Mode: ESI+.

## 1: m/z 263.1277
strong (>30%): 175.0753 [C11H11O2+ (C4H8O2 lost)] 175.1115 [C12H15O+ (C3H4O3 lost)] 203.0699 203.1066 [C13H15O2+ (C2H4O2 lost)] 217.1224 [C14H17O2+ (CH2O2 lost)] 245.0446 245.0804 245.1170 [C15H17O3+ (H2O lost)] 263.1294 [C15H19O4+ (precursor)]
medium (5-30%): 143.0859 [C11H11+] 147.0806 [C10H11O+] 157.1015 [C12H13+] 161.0964 [C11H13O+] 171.1169 [C13H15+ (C2H4O4 lost)] 185.0958 [C13H13O+ (C2H6O3 lost)] 189.0909 [C12H13O2+ (C3H6O2 lost)] 189.1274 [C13H17O+ (C2H2O3 lost)] 199.1115 [C14H15O+ (CH2O2 + H2O lost)] 203.0337 217.0868 [C13H13O3+ (C2H6O lost)] 231.0283 231.0645
Assignment: Composition C15H19O4+; not identified further. RT = 227 s

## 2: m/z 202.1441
strong (>30%): 97.1017 [C7H13+] 107.0860 [C8H11+ (C2H9NO3 lost)] 125.0964 [C8H13O+ (C2H7NO2 lost)] 170.1177 [C9H16NO2+ (CH4O lost)]
medium (5-30%): 79.0549 [C6H7+] 83.0862 [C6H11+] 93.0705 [C7H9+] 124.1124 [C8H14N+ (C2H6O3 lost)] 135.0806 [C9H11O+ (CH9NO2 lost)] 142.1228 [C8H16NO+ (C2H4O2 lost)] 152.1071 [C9H14NO+ (CH6O2 lost)] 153.0912 [C9H13O2+ (CH7NO lost)]
Assignment: Ion C10H20NO3+, likely [M+H]+ of C10H19NO3; structure open. Class: Fatty Acyls. RT = 227 s.
Structure candidates for C10H19NO3 [M+H]+, most likely first: methyl 9-amino-9-oxononanoate, COC(=O)CCCCCCCC(N)=O: 0.42; 10-amino-10-oxodecanoic acid, NC(=O)CCCCCCCCC(=O)O: 0.03; 8-amino-3,6-dimethyl-8-oxooctanoic acid, CC(CCC(C)CC(=O)O)CC(N)=O: 0.03; not listed: 0.52

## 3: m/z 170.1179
strong (>30%): 79.0550 [C6H7+ (C3H9NO2 lost)] 83.0862 [C6H11+ (C3H5NO2 lost)] 97.1018 [C7H13+ (C2H3NO2 lost)] 107.0860 [C8H11+ (CH5NO2 lost)] 124.1124 [C8H14N+ (CH2O2 lost)] 125.0964 [C8H13O+ (CH3NO lost)] 135.0807 [C9H11O+ (H2O + NH3 lost)] 170.1176 [C9H16NO2+ (precursor)]
medium (5-30%): 81.0706 [C6H9+ (C3H7NO2 lost)] 86.0607 [C4H8NO+ (C5H8O lost)] 93.0705 [C7H9+ (C2H7NO2 lost)] 100.0762 [C5H10NO+ (C4H6O lost)] 100.1127 [C6H14N+ (C3H2O2 lost)] 109.1017 [C8H13+ (CH3NO2 lost)] 111.0809 [C7H11O+ (C2H5NO lost)] 117.0702 [C9H9+ (2 H2O + NH3 lost)] 142.1229 [C8H16NO+ (CO lost)] 152.1064 153.0913 [C9H13O2+ (NH3 lost)]
weak (<5%): 82.0658 91.0547 [C7H7+ (C2H9NO2 lost)]
Assignment: Composition C9H16NO2+; not identified further. Possibly formed in the source. RT = 227 s

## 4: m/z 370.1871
strong (>30%): 257.1176 [C16H17O3+] 275.1286 [C16H19O4+ (C2H9NO3 lost)] 289.1440 [C17H21O4+ (CH7NO3 lost)] 303.1229 [C17H19O5+ (CH9NO2 lost)] 307.1548 [C17H23O5+ (CH5NO2 lost)] 317.1389 [C18H21O5+ (2 H2O + NH3 lost)] 321.1342 [C17H21O6+ (CH7NO lost)] 335.1495 [C18H23O6+ (H2O + NH3 lost)] 353.1228 353.1603 [C18H25O7+ (NH3 lost)]
medium (5-30%): 215.1073 229.1214 233.0815 233.1177 [C14H17O3+] 247.1332 [C15H19O3+] 261.1128 [C15H17O4+] 275.0921 [C15H15O5+ (C3H13NO2 lost)] 293.1385 [C16H21O5+ (C2H7NO2 lost)] 307.1181 [C16H19O6+ (C2H9NO lost)] 317.1761 321.0969 335.1125
Assignment: Ion C18H28NO7+, likely [M+NH4]+ of C18H24O7; structure open. RT = 229 s

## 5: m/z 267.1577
strong (>30%): 121.1015 [C9H13+] 161.0963 [C11H13O+] 189.0913 [C12H13O2+ (C3H10O2 lost)] 203.1433 [C14H19O+ (CH2O2 + H2O lost)] 207.0654 207.1014 [C12H15O3+ (C3H8O lost)] 221.1536 [C14H21O2+ (CH2O2 lost)] 231.1381 [C15H19O2+ (2 H2O lost)] 235.0964 249.1126 249.1490 [C15H21O3+ (H2O lost)] 267.1595 [C15H23O4+ (precursor)]
medium (5-30%): 107.0859 [C8H11+] 119.0858 [C9H11+] 133.1014 [C10H13+] 147.0806 [C10H11O+] 149.0963 [C10H13O+] 165.0913 [C10H13O2+] 175.0758 175.1121 [C12H15O+ (C3H8O3 lost)] 179.1068 [C11H15O2+ (C4H8O2 lost)] 221.1180 [C13H17O3+ (C2H6O lost)]
Assignment: Composition C15H23O4+; not identified further. Class: Prenol lipids. RT = 229 s

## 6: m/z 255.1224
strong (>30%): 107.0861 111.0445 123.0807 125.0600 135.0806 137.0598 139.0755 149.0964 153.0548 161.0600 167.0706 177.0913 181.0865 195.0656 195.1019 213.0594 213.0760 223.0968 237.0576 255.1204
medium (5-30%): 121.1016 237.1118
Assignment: Unknown. RT = 230 s

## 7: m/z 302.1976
strong (>30%): 203.1433 [C14H19O+ (CH9NO4 lost)] 221.1538 [C14H21O2+ (CH7NO3 lost)] 249.1487 [C15H21O3+ (2 H2O + NH3 lost)] 267.1591 [C15H23O4+ (H2O + NH3 lost)]
medium (5-30%): 81.0706 [C6H9+] 107.0860 [C8H11+] 119.0858 [C9H11+] 121.1017 [C9H13+] 139.0754 [C8H11O2+] 147.0808 [C10H11O+] 161.0962 [C11H13O+] 165.0912 [C10H13O2+] 175.1482 [C13H19+] 193.0861 207.1017 [C12H15O3+ (C3H13NO2 lost)] 211.0967 231.1382 [C15H19O2+ (H9NO3 lost)] 235.0967 267.1250
weak (<5%): 179.1069 285.1333 285.1694 [C15H25O5+ (NH3 lost)]
Assignment: Ion C15H28NO5+, likely [M+NH4]+ of C15H24O5; structure open. RT = 231 s

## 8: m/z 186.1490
strong (>30%): 91.0549 [C7H7+ (C3H13NO2 lost)] 95.0862 [C7H11+ (C3H9NO2 lost)] 109.1017 [C8H13+ (C2H7NO2 lost)] 119.0860 [C9H11+ (CH9NO2 lost)] 137.0963 [C9H13O+ (CH7NO lost)] 154.1229 [C9H16NO+ (CH4O lost)] 186.1492 [C10H20NO2+ (precursor)]
medium (5-30%): 81.0706 [C6H9+] 93.0705 [C7H9+ (C3H11NO2 lost)] 112.1126 [C7H14N+ (C3H6O2 lost)] 134.0967 136.1124 [C9H14N+ (CH6O2 lost)]
weak (<5%): 79.0550 [C6H7+] 86.0607 95.0498 100.0759 111.0807 124.1128 [C8H14N+ (C2H6O2 lost)]
Assignment: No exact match. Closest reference: gabapentin, NCC1(CC(=O)O)CCCCC1 ([M+H]+ 172.1332), shifted by +14.0157 (+CH2). Ion C10H20NO2+, neutral C10H19NO2. Suggests one more CH2 (methylated form or homolog). The link is tentative. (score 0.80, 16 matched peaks). RT = 231 s

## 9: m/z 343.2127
strong (>30%): 93.0706 [C7H9+] 119.0859 [C9H11+] 133.1014 [C10H13+] 135.0804 [C9H11O+] 139.0757 [C8H11O2+] 147.0808 [C10H11O+] 149.0960 [C10H13O+] 161.0963 [C11H13O+] 165.0913 [C10H13O2+] 179.1068 [C11H15O2+] 187.1121 [C13H15O+] 193.0865 205.0863 205.1222 211.0970 [C11H15O4+] 217.1591 [C15H21O+] 233.0811 233.1173 245.1537 [C16H21O2+ (C2H10O4 lost)] 251.1273 263.1643 [C16H23O3+ (C2H8O3 lost)] 307.1907 [C18H27O4+ (2 H2O lost)]
Assignment: Composition C18H31O6+; not identified further. Another ion of the same compound would help confirm this. RT = 231 s

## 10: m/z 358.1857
strong (>30%): 203.1071 217.1223 [C14H17O2+] 221.1172 [C13H17O3+] 231.1019 [C14H15O3+] 235.0971 245.1176 [C15H17O3+] 249.0757 249.1124 [C14H17O4+] 263.0922 [C14H15O5+ (C3H13NO2 lost)] 263.1282 [C15H19O4+ (C2H9NO3 lost)] 273.1128 [C16H17O4+ (CH11NO3 lost)] 277.1442 [C16H21O4+ (CH7NO3 lost)] 291.0870 291.1230 [C16H19O5+ (CH9NO2 lost)] 295.1182 [C15H19O6+ (C2H9NO lost)] 295.1541 [C16H23O5+ (CH5NO2 lost)] 305.1387 [C17H21O5+ (2 H2O + NH3 lost)] 309.0968 309.1333 [C16H21O6+ (CH7NO lost)] 323.1127 323.1496 [C17H23O6+ (H2O + NH3 lost)] 341.1599 [C17H25O7+ (NH3 lost)]
Assignment: Ion C17H28NO7+, likely [M+NH4]+ of C17H24O7; structure open. Class: Prenol lipids. RT = 232 s

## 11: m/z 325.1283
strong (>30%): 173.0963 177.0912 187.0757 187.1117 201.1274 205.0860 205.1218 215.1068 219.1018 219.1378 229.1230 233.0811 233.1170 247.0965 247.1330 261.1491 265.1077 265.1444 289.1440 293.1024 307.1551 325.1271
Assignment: No confident match or formula. RT = 233 s

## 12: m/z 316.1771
strong (>30%): 133.1015 [C10H13+] 203.1068 [C13H15O2+] 207.1016 [C12H15O3+] 221.1177 [C13H17O3+ (C2H9NO3 lost)] 235.1330 [C14H19O3+ (CH7NO3 lost)] 249.1124 [C14H17O4+ (CH9NO2 lost)] 253.1436 [C14H21O4+ (CH5NO2 lost)] 263.1282 [C15H19O4+ (2 H2O + NH3 lost)] 267.0884 267.1215 281.1390 [C15H21O5+ (H2O + NH3 lost)] 299.1492 [C15H23O6+ (NH3 lost)]
medium (5-30%): 161.0962 [C11H13O+] 189.0912 [C12H13O2+] 191.1434 [C13H19O+] 193.1227 [C12H17O2+] 217.1226 [C14H17O2+ (CH9NO4 lost)] 221.0827 [C12H13O4+ (C3H13NO2 lost)] 231.1013 [C14H15O3+ (CH11NO3 lost)] 239.0918 [C12H15O5+ (C3H11NO lost)] 281.1031 299.1130
Assignment: Ion C15H26NO6+, likely [M+NH4]+ of C15H22O6; structure open. RT = 234 s

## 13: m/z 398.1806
strong (>30%): 215.1065 [C14H15O2+] 243.1021 257.1176 [C16H17O3+] 275.1289 [C16H19O4+] 285.1140 [C17H17O4+] 303.1244 [C17H19O5+ (C2H9NO3 lost)] 303.1607 [C18H23O4+ (CH5NO4 lost)] 317.1399 [C18H21O5+ (CH7NO3 lost)] 317.1768 327.1604 331.1188 [C18H19O6+ (CH9NO2 lost)] 335.1503 [C18H23O6+ (CH5NO2 lost)] 345.1342 [C19H21O6+ (2 H2O + NH3 lost)] 345.1718 349.1302 [C18H21O7+ (CH7NO lost)] 363.1451 [C19H23O7+ (H2O + NH3 lost)] 363.1829 381.1531
medium (5-30%): 229.1222 [C15H17O2+] 289.1447 [C17H21O4+] 299.1657 321.1352 [C17H21O6+ (C2H7NO2 lost)]
Assignment: Ion C19H28NO8+, likely [M+NH4]+ of C19H24O8; structure open. RT = 235 s

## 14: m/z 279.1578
strong (>30%): 229.1226 [C15H17O2+ (CH6O2 lost)] 261.1486 [C16H21O3+ (H2O lost)] 279.1591 [C16H23O4+ (precursor)]
medium (5-30%): 131.0859 [C10H11+] 145.1013 [C11H13+] 159.0808 [C11H11O+] 159.1169 [C12H15+] 173.0963 [C12H13O+] 177.0910 [C11H13O2+] 187.1120 [C13H15O+ (C3H8O3 lost)] 191.1069 [C12H15O2+ (C4H8O2 lost)] 201.0909 [C13H13O2+ (C3H10O2 lost)] 201.1275 [C14H17O+ (C2H6O3 lost)] 211.1127 [C15H15O+ (CH8O3 lost)] 219.0655 219.1012 [C13H15O3+ (C3H8O lost)] 219.1373 233.1177 [C14H17O3+ (C2H6O lost)] 247.0600 247.0958 247.1325 [C15H19O3+ (CH4O lost)] 261.1126
Assignment: Composition C16H23O4+; not identified further. RT = 237 s

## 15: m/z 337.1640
strong (>30%): 133.1014 [C10H13+] 161.0964 [C11H13O+] 175.0752 [C11H11O2+] 189.0915 [C12H13O2+] 203.1066 [C13H15O2+] 213.1281 [C15H17O+] 217.0859 [C13H13O3+] 217.1222 [C14H17O2+] 231.1019 [C14H15O3+] 231.1386 [C15H19O2+] 245.0452 245.0808 245.1175 [C15H17O3+ (C3H8O3 lost)] 259.0974 [C15H15O4+ (C3H10O2 lost)] 259.1333 [C16H19O3+ (C2H6O3 lost)] 273.1492 [C17H21O3+ (CH2O2 + H2O lost)] 277.1082 [C15H17O5+ (C3H8O lost)] 287.1289 [C17H19O4+ (CH6O2 lost)] 301.1442 [C18H21O4+ (2 H2O lost)] 305.1033 319.1547 [C18H23O5+ (H2O lost)] 337.1645 [C18H25O6+ (precursor)]
Assignment: Composition C18H25O6+; not identified further. RT = 237 s

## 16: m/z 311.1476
strong (>30%): 119.0858 [C9H11+] 131.0858 [C10H11+] 145.1014 [C11H13+] 163.0757 [C10H11O2+] 173.0963 [C12H13O+] 177.0911 [C11H13O2+] 187.1120 [C13H15O+] 191.0703 [C11H11O3+] 191.1073 [C12H15O2+] 205.0860 [C12H13O3+] 205.1228 [C13H17O2+] 215.1067 [C14H15O2+ (C2H8O4 lost)] 219.0656 219.1012 233.0817 [C13H13O4+ (C3H10O2 lost)] 233.1176 [C14H17O3+ (C2H6O3 lost)] 251.0904 251.1268 261.1126 [C15H17O4+ (CH6O2 lost)] 279.1235 [C15H19O5+ (CH4O lost)] 293.1392 [C16H21O5+ (H2O lost)] 311.1494 [C16H23O6+ (precursor)]
Assignment: Ion C16H23O6+, likely [M+H]+ of C16H22O6; structure open. RT = 237 s

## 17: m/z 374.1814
strong (>30%): 191.1066 [C12H15O2+] 219.0660 219.1021 233.1176 [C14H17O3+] 247.0609 247.0969 [C14H15O4+] 261.1130 [C15H17O4+] 265.0715 265.1080 [C14H17O5+] 275.0922 [C15H15O5+ (C2H13NO3 lost)] 279.0878 [C14H15O6+ (C3H13NO2 lost)] 279.1233 [C15H19O5+ (C2H9NO3 lost)] 289.1079 [C16H17O5+ (CH11NO3 lost)] 293.1395 [C16H21O5+ (CH7NO3 lost)] 297.1342 [C15H21O6+ (C2H7NO2 lost)] 307.0819 307.1183 [C16H19O6+ (CH9NO2 lost)] 311.1496 [C16H23O6+ (CH5NO2 lost)] 321.1339 [C17H21O6+ (2 H2O + NH3 lost)] 325.0920 325.1292 [C16H21O7+ (CH7NO lost)] 339.1448 [C17H23O7+ (H2O + NH3 lost)]
Assignment: Ion C17H28NO8+, likely [M+NH4]+ of C17H24O8; structure open. RT = 239 s

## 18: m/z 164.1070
strong (>30%): 119.0495 [C8H7O+ (C2H7N lost)] 164.1072 [C10H14NO+ (precursor)]
medium (5-30%): 93.0704 [C7H9+ (C3H5NO lost)]
weak (<5%): 91.0548 [C7H7+ (C3H7NO lost)] 109.0652 [C7H9O+ (C3H5N lost)]
Assignment: Composition C10H14NO+; not identified further. Class: Benzene and substituted derivatives. RT = 240 s

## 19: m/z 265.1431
strong (>30%): 145.1015 [C11H13+] 159.1171 [C12H15+] 173.0965 [C12H13O+ (C3H8O3 lost)] 177.0911 [C11H13O2+ (C4H8O2 lost)] 187.1119 [C13H15O+ (C2H6O3 lost)] 191.0703 [C11H11O3+ (C4H10O lost)] 191.1069 [C12H15O2+ (C3H6O2 lost)] 201.1278 [C14H17O+ (CH2O2 + H2O lost)] 205.0496 205.0860 [C12H13O3+ (C3H8O lost)] 205.1226 [C13H17O2+ (C2H4O2 lost)] 219.1021 [C13H15O3+ (C2H6O lost)] 219.1379 [C14H19O2+ (CH2O2 lost)] 233.0813 233.1168 [C14H17O3+ (CH4O lost)] 247.0965 247.1330 [C15H19O3+ (H2O lost)] 265.1448 [C15H21O4+ (precursor)]
medium (5-30%): 131.0858 [C10H11+] 149.0963 [C10H13O+] 159.0807 [C11H11O+] 187.0759 [C12H11O2+ (C3H10O2 lost)]
Assignment: Composition C15H21O4+; not identified further. RT = 240 s

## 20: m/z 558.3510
strong (>30%): 89.0603 [C4H9O2+] 99.0446 [C5H7O2+] 133.0862 [C6H13O3+]
medium (5-30%): 81.0706 [C6H9+] 87.0446 [C4H7O2+] 99.0809 [C6H11O+] 143.1069 [C8H15O2+] 177.1120 [C8H17O4+] 215.1279 [C11H19O4+] 303.1808 [C15H27O6+] 347.2059 541.3239 [C25H49O12+ (NH3 lost)]
weak (<5%): 117.0551 143.0708 [C7H11O3+] 187.1332 231.1597 [C12H23O4+] 259.1541 [C13H23O5+] 391.2322
Assignment: Ion C25H52NO12+, likely [M+NH4]+ of C25H48O12; structure open. RT = 241 s

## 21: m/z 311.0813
strong (>30%): 108.0449 [C6H6NO+] 156.0115 [C6H6NO2S+] 156.0770 [C6H10N3O2+] 311.0811 [C12H15N4O4S+ (precursor)]
medium (5-30%): 92.0501 [C6H6N+] 163.0753 173.0592 [C9H7N3O+•] 173.0964 177.0910 191.0703 191.1068 205.1227 215.1068 218.0231 [C6H8N3O4S+ (C6H7N lost)] 219.0652 219.1012 233.1174 245.1035 [C12H13N4O2+ (H2O2S lost)] 251.1278 261.1126 279.1229 293.1383
Assignment: Tentative: Sulfadimethoxine (C12H14N4O4S, [M+H]+), c1(NS(=O)(=O)c2ccc(N)cc2)cc(OC)nc(OC)n1, or a close isomer. Could also be Sulfadoxine (COc1ncnc(NS(=O)(=O)c2ccc(N)cc2)c1OC). (Benzenoids > Benzene and substituted derivatives). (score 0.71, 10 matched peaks). RT = 243 s

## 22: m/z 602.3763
strong (>30%): 89.0604 [C4H9O2+] 99.0446 [C5H7O2+] 133.0863 [C6H13O3+]
medium (5-30%): 81.0707 [C6H9+] 87.0448 [C4H7O2+] 99.0810 [C6H11O+] 143.1070 [C8H15O2+] 177.1124 [C8H17O4+] 215.1280 [C11H19O4+] 303.1813 [C15H27O6+] 347.2074 585.3483 [C27H53O13+ (NH3 lost)]
weak (<5%): 239.1497 259.1548 [C13H23O5+] 391.2338 435.2603
Assignment: Ion C27H56NO13+, likely [M+NH4]+ of C27H52O13; structure open. RT = 243 s

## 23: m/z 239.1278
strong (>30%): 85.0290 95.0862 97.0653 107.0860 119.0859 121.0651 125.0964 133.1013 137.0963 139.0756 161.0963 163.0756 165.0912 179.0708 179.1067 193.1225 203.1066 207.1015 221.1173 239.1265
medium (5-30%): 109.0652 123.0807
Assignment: Unassigned. RT = 243 s

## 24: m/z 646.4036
strong (>30%): 89.0604 [C4H9O2+] 99.0447 [C5H7O2+] 133.0862 [C6H13O3+]
medium (5-30%): 81.0707 [C6H9+] 87.0448 [C4H7O2+] 99.0811 [C6H11O+] 143.1069 [C8H15O2+] 177.1128 [C8H17O4+] 215.1281 [C11H19O4+] 629.3746 [C29H57O14+ (NH3 lost)]
weak (<5%): 117.0551 143.0705 187.1337 [C10H19O3+] 259.1550 303.1814
Assignment: Ion C29H60NO14+, likely [M+NH4]+ of C29H56O14; structure open. Class: Carboxylic acids and derivatives. RT = 245 s.
Structure candidates for C29H56O14 [M+NH4]+, most likely first: C#CCOCCOCCOCCOCCOCCOCCOCCOCCOCCOCCOCCOCCOCCO: 0.21; not listed: 0.79

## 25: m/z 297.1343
strong (>30%): 133.1012 [C10H13+] 135.0807 [C9H11O+] 145.1012 [C11H13+] 149.0964 [C10H13O+] 159.0807 [C11H11O+] 163.0755 [C10H11O2+] 173.0963 [C12H13O+] 177.0553 [C10H9O3+] 177.0914 [C11H13O2+] 191.1070 [C12H15O2+] 205.0498 205.0862 [C12H13O3+ (C3H8O3 lost)] 205.1231 [C13H17O2+ (C2H4O4 lost)] 219.1018 [C13H15O3+ (C2H6O3 lost)] 219.1373 223.0958 237.0757 [C12H13O5+ (C3H8O lost)] 237.1120 [C13H17O4+ (C2H4O2 lost)] 247.0965 [C14H15O4+ (CH6O2 lost)] 247.1329 265.1078 [C14H17O5+ (CH4O lost)] 279.1234 [C15H19O5+ (H2O lost)]
Assignment: Composition C15H21O6+; not identified further. RT = 245 s

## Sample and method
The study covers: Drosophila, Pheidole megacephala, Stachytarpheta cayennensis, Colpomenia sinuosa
Instrument: Q Exactive
Run details: material: seawater dissolved organic matter; extract: methanol (100%); method: C18 reverse phase, positive mode, Q Exactive; latitude and longitude as deposited: 21.62 N, 158.02 W
Data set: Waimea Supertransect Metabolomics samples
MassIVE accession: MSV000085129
